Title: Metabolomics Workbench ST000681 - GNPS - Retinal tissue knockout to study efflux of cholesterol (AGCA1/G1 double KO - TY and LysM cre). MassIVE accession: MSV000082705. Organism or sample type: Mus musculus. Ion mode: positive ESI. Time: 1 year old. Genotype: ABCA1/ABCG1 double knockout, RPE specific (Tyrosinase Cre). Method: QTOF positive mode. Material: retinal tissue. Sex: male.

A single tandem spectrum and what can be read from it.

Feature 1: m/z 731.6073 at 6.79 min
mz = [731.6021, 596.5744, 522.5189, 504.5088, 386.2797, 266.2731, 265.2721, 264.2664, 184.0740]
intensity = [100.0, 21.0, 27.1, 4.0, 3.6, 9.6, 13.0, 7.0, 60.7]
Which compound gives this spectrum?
sphingomyelin; SM 36:1;O2; C41H83N2O6P; [M+H]+.
Annotated peaks: m/z 731.6021 C41H84N2O6P+ (precursor) | m/z 184.0740 C5H15NO4P+
